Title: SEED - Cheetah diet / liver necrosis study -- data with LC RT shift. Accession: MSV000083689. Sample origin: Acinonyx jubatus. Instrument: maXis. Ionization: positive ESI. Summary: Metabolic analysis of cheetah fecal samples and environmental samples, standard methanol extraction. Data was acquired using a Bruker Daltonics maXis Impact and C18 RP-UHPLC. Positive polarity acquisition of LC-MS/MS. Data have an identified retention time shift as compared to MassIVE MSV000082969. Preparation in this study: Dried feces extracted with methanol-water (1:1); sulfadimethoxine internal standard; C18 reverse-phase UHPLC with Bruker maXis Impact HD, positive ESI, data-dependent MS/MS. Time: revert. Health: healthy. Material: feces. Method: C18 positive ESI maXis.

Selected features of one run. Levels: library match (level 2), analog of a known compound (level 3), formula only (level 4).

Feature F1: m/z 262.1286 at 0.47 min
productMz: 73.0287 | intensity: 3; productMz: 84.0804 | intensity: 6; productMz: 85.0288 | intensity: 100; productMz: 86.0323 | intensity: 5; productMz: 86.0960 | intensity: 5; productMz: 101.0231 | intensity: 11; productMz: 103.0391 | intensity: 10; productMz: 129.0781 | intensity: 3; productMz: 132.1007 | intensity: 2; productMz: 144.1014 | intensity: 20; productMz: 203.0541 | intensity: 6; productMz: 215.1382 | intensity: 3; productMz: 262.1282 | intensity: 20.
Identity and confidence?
Lipid: CAR 4:1;O2 (C11H19NO6, [M+H]+).
Peaks:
- m/z 262.1282 precursor
- m/z 203.0541 C8H11O6+ (C3H9N lost)
- m/z 144.1014 C7H14NO2+
- m/z 103.0391 C4H7O3+
- m/z 101.0231 C4H5O3+
- m/z 86.0960 C5H12N+
- m/z 85.0288 C4H5O2+
- m/z 84.0804 C5H10N+

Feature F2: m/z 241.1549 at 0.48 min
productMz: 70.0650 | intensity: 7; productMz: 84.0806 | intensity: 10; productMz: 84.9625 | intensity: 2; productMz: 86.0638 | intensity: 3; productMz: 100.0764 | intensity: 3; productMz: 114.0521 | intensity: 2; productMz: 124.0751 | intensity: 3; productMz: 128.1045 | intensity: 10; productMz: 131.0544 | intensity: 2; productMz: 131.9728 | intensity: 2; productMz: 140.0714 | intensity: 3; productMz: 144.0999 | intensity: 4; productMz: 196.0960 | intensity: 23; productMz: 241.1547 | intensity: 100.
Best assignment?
Ion formula C12H21N2O3+; adduct and structure open. (p = 0.95).
Peaks:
- m/z 241.1547 precursor
- m/z 196.0960 C10H14NO3+ (C2H7N lost)
- m/z 140.0714 C7H10NO2+
- m/z 124.0751 C7H10NO+
- m/z 100.0764 C5H10NO+
- m/z 84.0806 C5H10N+
- m/z 70.0650 C4H8N+

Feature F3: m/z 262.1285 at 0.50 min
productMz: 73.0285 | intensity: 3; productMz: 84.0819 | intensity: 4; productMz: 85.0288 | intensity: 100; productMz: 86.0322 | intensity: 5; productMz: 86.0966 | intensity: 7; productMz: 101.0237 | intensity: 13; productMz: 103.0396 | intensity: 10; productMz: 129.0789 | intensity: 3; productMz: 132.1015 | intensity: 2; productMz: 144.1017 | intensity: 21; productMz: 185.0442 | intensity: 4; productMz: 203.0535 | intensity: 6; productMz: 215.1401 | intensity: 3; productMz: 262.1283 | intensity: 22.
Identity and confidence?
CAR 4:1;O2, C11H19NO6, [M+H]+; acylcarnitine by its class-specific fragments. Only the carbons, unsaturation and extra oxygens of the chain are known.
Peaks:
- m/z 262.1283 precursor
- m/z 144.1017 C7H14NO2+
- m/z 103.0396 C4H7O3+
- m/z 101.0237 C4H5O3+
- m/z 86.0966 C5H12N+
- m/z 85.0288 C4H5O2+

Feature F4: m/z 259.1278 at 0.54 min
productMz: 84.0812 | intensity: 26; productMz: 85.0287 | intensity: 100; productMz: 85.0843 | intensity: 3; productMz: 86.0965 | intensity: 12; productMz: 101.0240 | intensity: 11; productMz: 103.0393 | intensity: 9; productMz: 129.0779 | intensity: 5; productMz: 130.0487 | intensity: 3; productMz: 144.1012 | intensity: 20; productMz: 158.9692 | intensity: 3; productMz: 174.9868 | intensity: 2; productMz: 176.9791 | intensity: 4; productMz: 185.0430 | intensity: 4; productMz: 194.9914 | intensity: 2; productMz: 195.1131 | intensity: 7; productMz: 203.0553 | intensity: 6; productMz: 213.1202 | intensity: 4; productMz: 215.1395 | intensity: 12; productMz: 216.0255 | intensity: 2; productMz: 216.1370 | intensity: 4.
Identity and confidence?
Ion formula C11H19N2O5+; adduct and structure open. (p = 0.95).
Peaks:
- m/z 215.1395 C10H19N2O3+ (CO2 lost)
- m/z 195.1131 C10H15N2O2+ (CH2O2 + H2O lost)
- m/z 144.1012 C7H14NO2+
- m/z 103.0393 C4H7O3+
- m/z 101.0240 C4H5O3+
- m/z 86.0965 C5H12N+
- m/z 85.0287 C4H5O2+
- m/z 84.0812 C5H10N+

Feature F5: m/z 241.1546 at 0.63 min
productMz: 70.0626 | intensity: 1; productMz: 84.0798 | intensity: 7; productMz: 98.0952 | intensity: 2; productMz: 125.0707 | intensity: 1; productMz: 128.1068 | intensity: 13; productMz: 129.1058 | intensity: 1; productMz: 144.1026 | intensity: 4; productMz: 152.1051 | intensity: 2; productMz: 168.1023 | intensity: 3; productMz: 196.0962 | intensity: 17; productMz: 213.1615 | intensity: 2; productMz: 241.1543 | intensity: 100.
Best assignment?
Ion formula C12H21N2O3+; adduct and structure open. (p = 0.95).
Peaks:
- m/z 241.1543 precursor
- m/z 196.0962 C10H14NO3+ (C2H7N lost)
- m/z 168.1023 C9H14NO2+ (C3H7NO lost)
- m/z 144.1026 C7H14NO2+ (C5H7NO lost)
- m/z 128.1068 C7H14NO+
- m/z 125.0707 C6H9N2O+
- m/z 84.0798 C5H10N+

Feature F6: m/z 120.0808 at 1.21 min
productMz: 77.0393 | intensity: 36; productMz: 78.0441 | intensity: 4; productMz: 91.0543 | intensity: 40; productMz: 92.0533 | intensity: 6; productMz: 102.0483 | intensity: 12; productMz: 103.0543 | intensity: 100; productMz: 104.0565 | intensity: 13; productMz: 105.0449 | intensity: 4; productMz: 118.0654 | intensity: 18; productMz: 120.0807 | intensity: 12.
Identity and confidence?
Ion formula C8H10N+; adduct and structure open. (p = 1.00).
Peaks:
- m/z 120.0807 precursor
- m/z 103.0543 C8H7+ (NH3 lost)
- m/z 91.0543 C7H7+ (CH3N lost)
- m/z 77.0393 C6H5+ (C2H5N lost)

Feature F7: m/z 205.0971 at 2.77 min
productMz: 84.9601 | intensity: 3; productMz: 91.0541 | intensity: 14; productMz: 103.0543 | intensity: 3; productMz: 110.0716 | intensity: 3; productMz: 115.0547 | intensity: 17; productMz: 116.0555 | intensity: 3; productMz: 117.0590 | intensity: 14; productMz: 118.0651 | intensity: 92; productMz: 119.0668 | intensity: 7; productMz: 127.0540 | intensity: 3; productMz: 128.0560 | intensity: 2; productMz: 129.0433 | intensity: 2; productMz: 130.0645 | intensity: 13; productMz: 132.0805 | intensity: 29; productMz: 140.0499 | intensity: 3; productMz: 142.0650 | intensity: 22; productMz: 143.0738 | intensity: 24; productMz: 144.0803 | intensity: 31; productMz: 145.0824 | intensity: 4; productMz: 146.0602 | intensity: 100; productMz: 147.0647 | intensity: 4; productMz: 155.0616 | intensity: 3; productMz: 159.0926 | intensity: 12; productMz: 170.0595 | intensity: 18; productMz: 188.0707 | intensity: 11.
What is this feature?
Tryptophan, C11H12N2O2, [M+H]+, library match (level 2). SMILES NC(Cc1c[nH]c2ccccc12)C(=O)O. (Organoheterocyclic compounds / Indoles and derivatives).
Peaks:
- m/z 188.0707 C11H10NO2+ (NH3 lost)
- m/z 170.0595 C11H8NO+ (H2O + NH3 lost)
- m/z 159.0926 C10H11N2+ tryptophan immonium
- m/z 146.0602 C9H8NO+ (C2H5NO lost)
- m/z 144.0803 C10H10N+ (CH3NO2 lost)
- m/z 143.0738 C10H9N+•
- m/z 142.0650 C10H8N+ (CH5NO2 lost)
- m/z 132.0805 C9H10N+ (C2H3NO2 lost)
- m/z 130.0645 C9H8N+ indolylmethyl (quinolinium)
- m/z 127.0540 C10H7+ (CH6N2O2 lost)
- m/z 118.0651 C8H8N+ (C3H5NO2 lost)
- m/z 115.0547 C9H7+ (C2H6N2O2 lost)
- m/z 91.0541 C7H7+

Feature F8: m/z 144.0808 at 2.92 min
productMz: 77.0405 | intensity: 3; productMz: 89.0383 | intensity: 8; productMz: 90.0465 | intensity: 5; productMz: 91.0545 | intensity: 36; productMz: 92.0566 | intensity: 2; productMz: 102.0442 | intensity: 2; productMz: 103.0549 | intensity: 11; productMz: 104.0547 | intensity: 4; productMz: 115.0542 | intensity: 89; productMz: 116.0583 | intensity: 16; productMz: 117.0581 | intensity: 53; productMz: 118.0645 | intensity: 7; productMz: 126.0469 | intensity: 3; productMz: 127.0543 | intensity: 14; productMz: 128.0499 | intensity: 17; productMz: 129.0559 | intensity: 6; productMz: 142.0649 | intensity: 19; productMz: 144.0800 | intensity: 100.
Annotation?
Ion formula C10H10N+; adduct and structure open. Likely class: Indoles and derivatives. (p = 1.00).
Peaks:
- m/z 144.0800 precursor
- m/z 128.0499 C9H6N+ (CH4 lost)
- m/z 127.0543 C10H7+ (NH3 lost)
- m/z 118.0645 C8H8N+ (C2H2 lost)
- m/z 117.0581 C8H7N+•
- m/z 115.0542 C9H7+ (CH3N lost)
- m/z 103.0549 C8H7+ (C2H3N lost)
- m/z 91.0545 C7H7+ (C3H3N lost)
- m/z 89.0383 C7H5+ (C3H5N lost)
